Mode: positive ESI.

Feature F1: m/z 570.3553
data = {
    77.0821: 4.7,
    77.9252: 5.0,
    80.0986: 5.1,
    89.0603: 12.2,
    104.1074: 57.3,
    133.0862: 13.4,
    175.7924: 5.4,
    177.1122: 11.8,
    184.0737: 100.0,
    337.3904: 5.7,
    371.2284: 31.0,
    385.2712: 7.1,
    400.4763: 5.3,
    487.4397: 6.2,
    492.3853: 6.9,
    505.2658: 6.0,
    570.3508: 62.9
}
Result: Fragments: 385.2712 C18H42O6P+, 104.1074 C5H14NO+. Level 3: LPC 22:5 | C30H52NO7P | [M+H]+. Eluted at 633 s.

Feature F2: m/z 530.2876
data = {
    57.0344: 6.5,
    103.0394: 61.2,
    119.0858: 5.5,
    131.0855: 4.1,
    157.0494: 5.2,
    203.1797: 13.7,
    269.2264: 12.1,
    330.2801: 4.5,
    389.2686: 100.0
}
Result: Fragments: 389.2686 C24H37O4+, 269.2264 C20H29+, 203.1797 C15H23+, 103.0394 C4H7O3+. Ion formula C26H45NO8P+; adduct and structure open. Confidence 0.98. Eluted at 635 s.

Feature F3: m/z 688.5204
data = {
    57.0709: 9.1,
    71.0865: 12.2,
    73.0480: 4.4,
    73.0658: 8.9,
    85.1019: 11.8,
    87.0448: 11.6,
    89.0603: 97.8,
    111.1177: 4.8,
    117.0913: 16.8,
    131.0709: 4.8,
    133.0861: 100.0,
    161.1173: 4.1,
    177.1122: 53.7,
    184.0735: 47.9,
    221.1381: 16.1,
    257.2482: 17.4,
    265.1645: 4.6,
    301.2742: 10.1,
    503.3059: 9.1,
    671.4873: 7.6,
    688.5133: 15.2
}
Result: Fragment formulas: 257.2482 C16H33O2+, 221.1381 C10H21O5+, 177.1122 C8H17O4+, 133.0861 C6H13O3+, 117.0913 C6H13O2+, 89.0603 C4H9O2+. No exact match. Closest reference: Polidocanol, CCCCCCCCCCCCOCCOCCOCCOCCOCCOCCOCCOCCOCCO ([M+NH4]+ 600.4681), shifted by +88.0524 (+C4H8O2). Likely C34H70O12, observed as [M+NH4]+. The formula is firmer than the structure. Eluted at 636 s.

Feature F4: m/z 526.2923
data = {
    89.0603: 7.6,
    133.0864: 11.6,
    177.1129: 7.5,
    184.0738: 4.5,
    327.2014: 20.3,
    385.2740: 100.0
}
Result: Level 3: LPE 22:6 | C27H44NO7P | [M+H]+. The chain is known only by its carbons and double bonds. Eluted at 636 s.

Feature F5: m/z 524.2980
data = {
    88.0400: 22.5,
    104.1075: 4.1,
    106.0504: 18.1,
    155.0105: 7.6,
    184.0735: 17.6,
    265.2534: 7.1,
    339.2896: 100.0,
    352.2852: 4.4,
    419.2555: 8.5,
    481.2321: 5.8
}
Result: Peaks explained: 419.2555 C21H40O6P+, 339.2896 C21H39O3+, 106.0504 C3H8NO3+, 88.0400 C3H6NO2+. Lipid LPS 18:1 (C24H46NO9P, [M+H]+); chains and positions are not fixed. Confidence 0.94. Eluted at 638 s.

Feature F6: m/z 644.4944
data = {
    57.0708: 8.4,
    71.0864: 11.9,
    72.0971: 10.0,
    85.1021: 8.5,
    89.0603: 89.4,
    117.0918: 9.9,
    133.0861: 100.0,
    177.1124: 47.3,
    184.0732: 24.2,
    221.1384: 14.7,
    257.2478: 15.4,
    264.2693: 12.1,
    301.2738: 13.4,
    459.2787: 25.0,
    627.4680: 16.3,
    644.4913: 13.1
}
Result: Main product ions: 133.0861 C6H13O3+, 89.0603 C4H9O2+. Level 3: related to the [M+NH4]+ ion of Polidocanol, CCCCCCCCCCCCOCCOCCOCCOCCOCCOCCOCCOCCOCCO, with +C2H4O (+44.0262 Da). Formula C32H66O11, [M+NH4]+. The scaffold is a hypothesis. Eluted at 639 s.

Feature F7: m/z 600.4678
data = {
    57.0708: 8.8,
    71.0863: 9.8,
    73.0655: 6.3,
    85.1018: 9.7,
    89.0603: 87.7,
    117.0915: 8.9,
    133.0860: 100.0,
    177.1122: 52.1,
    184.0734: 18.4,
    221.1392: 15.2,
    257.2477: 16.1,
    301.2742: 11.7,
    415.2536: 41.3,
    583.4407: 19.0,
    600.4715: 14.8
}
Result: Fragment formulas: 133.0860 C6H13O3+, 89.0603 C4H9O2+. Polidocanol, C30H62O10, [M+NH4]+, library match (level 2). SMILES CCCCCCCCCCCCOCCOCCOCCOCCOCCOCCOCCOCCOCCO The spectrum does not place double bonds or branches. Eluted at 643 s.

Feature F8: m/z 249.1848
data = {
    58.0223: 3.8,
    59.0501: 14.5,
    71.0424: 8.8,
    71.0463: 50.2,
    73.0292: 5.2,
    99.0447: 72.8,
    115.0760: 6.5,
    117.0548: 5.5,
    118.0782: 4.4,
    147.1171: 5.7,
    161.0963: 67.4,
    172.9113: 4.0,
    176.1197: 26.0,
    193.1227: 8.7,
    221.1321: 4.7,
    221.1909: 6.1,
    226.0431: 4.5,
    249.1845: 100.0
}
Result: Ion formula C16H25O2+; adduct and structure open. Confidence 0.97. Eluted at 645 s.

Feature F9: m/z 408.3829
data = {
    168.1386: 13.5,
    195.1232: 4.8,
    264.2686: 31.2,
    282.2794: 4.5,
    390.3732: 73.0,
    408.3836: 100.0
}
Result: Fragments: 390.3732 C26H48NO+, 282.2794 C18H36NO+, 264.2686 C18H34N+, 168.1386 C10H18NO+. Ion formula C26H50NO2+; adduct and structure open. Confidence 0.99. Eluted at 649 s.

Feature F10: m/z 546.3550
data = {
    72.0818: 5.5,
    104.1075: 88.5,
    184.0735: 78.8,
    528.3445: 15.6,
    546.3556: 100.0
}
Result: Peaks explained: 528.3445 C28H51NO6P+, 104.1075 C5H14NO+. Lipid: LPC 20:3 (C28H52NO7P, [M+H]+). Eluted at 651 s.

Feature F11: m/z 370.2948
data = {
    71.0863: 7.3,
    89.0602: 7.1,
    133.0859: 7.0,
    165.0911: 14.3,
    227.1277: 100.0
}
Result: Assigned ions: 227.1277 C12H19O4+, 165.0911 C10H13O2+, 71.0863 C5H11+. Ion formula C21H40NO4+; adduct and structure open. Confidence 1.00. Eluted at 651 s.

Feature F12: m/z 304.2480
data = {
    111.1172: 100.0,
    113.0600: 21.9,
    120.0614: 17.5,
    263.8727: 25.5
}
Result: Peaks explained: 113.0600 C6H9O2+, 111.1172 C8H15+. Ion formula C16H34NO4+; adduct and structure open. Confidence 0.92. Eluted at 653 s.
Chance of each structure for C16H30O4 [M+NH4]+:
  2,2,4-Trimethyl-1,3-pentadienol diisobutyrate, CC(C)C(=O)OCC(C)(C)C(OC(=O)C(C)C)C(C)C (0.41)
  not listed (0.59)

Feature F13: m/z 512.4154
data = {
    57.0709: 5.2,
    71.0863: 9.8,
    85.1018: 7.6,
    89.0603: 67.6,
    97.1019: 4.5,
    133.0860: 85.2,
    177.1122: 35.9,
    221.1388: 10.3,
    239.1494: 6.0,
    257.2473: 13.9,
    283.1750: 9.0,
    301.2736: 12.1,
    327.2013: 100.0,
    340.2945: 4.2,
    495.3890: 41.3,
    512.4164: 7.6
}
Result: Level 3: related to the [M+NH4]+ ion of Polidocanol, CCCCCCCCCCCCOCCOCCOCCOCCOCCOCCOCCOCCOCCO, with -C4H8O2 (-88.0524 Da). So [M+NH4]+ of C26H54O8. The link is tentative. Eluted at 656 s.

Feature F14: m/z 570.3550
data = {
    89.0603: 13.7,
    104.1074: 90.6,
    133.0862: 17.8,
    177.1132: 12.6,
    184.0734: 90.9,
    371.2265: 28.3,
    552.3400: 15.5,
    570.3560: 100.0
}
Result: LPC 22:5, C30H52NO7P, [M+H]+; lysophosphatidylcholine by its class-specific fragments. Eluted at 656 s.

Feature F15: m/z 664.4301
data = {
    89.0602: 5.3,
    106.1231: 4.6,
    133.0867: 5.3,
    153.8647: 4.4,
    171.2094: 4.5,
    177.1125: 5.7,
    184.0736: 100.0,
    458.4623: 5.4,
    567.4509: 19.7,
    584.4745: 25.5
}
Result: Precursor ion composition C37H63NO7P+; no structure assigned. Eluted at 658 s.

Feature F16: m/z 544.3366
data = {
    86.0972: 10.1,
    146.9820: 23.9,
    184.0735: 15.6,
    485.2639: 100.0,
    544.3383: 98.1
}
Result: Main product ions: 485.2639 C23H43NaO7P+, 146.9820 C2H5NaO4P+, 86.0972 C5H12N+. Likely formula C26H52NO7P ([M+Na]+, ion C26H52NNaO7P+). Confidence 0.94. Eluted at 662 s.

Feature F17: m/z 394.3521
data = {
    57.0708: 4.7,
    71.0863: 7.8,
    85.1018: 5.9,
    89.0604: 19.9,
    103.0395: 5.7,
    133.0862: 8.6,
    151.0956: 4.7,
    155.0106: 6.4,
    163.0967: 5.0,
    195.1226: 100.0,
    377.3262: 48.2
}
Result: Assigned ions: 377.3262 C21H45O5+, 195.1226 C8H19O5+, 71.0863 C5H11+. Likely formula C21H44O5 ([M+NH4]+, ion C21H48NO5+). Confidence 0.93. Eluted at 668 s.
Chance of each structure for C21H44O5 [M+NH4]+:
  2-[2-[2-(2-tridecoxyethoxy)ethoxy]ethoxy]ethanol, CCCCCCCCCCCCCOCCOCCOCCOCCO (0.13)
  2-[2-[2-[2-(11-methyldodecoxy)ethoxy]ethoxy]ethoxy]ethanol, CC(C)CCCCCCCCCCOCCOCCOCCOCCO (0.03)
  not listed (0.84)

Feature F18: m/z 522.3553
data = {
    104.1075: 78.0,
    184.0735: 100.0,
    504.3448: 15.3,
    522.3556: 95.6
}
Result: Main product ions: 504.3448 C26H51NO6P+, 104.1075 C5H14NO+. LPC 18:1, C26H52NO7P, [M+H]+; lysophosphatidylcholine by its class-specific fragments. Eluted at 677 s.

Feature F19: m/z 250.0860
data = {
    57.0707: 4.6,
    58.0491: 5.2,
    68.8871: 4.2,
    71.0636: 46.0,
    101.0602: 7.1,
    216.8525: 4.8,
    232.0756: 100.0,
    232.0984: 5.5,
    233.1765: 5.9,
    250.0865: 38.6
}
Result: Ion formula C16H12NO2+; adduct and structure open. Confidence 0.99. Eluted at 680 s.
Chance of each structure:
  COc1cccc(-c2cc(=O)c3ccccc3o2)c1N as [M+H-H2O]+ (0.30)
  Oc1ccc2cc3c4c(cccc4c2c1O)CC=N3 as [M+H]+ (0.03)
  not listed (0.67)

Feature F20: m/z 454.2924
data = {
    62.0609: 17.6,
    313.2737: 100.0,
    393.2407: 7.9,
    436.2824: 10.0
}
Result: Peaks explained: 313.2737 C19H37O3+, 62.0609 C2H8NO+. Level 3: LPE 16:0 | C21H44NO7P | [M+H]+. Branching and the place of the chain on the backbone are not determined. Eluted at 680 s.

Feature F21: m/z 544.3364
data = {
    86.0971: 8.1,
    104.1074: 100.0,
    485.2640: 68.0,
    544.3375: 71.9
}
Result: Peaks explained: 485.2640 C23H43NaO7P+, 104.1074 C5H14NO+, 86.0971 C5H12N+. Likely formula C26H52NO7P ([M+Na]+, ion C26H52NNaO7P+). Confidence 0.98. Eluted at 684 s.

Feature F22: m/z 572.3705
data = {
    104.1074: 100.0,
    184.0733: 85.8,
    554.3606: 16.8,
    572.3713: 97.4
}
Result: Assigned ions: 554.3606 C30H53NO6P+, 104.1074 C5H14NO+. Fragments are those of a lysophosphatidylcholine. Mass fits LPC 22:4, C30H54NO7P, as [M+H]+. Eluted at 685 s.

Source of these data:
Species: Mus musculus
Mass spectrometer: Q Exactive
Material: whole brain
Genotype: wild type
Extract: chloroform lipid extract, 3x diluted
Title: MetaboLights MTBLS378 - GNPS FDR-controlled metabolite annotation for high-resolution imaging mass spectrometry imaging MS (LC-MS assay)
Tags: GNPS Metabolomics MetaboLights
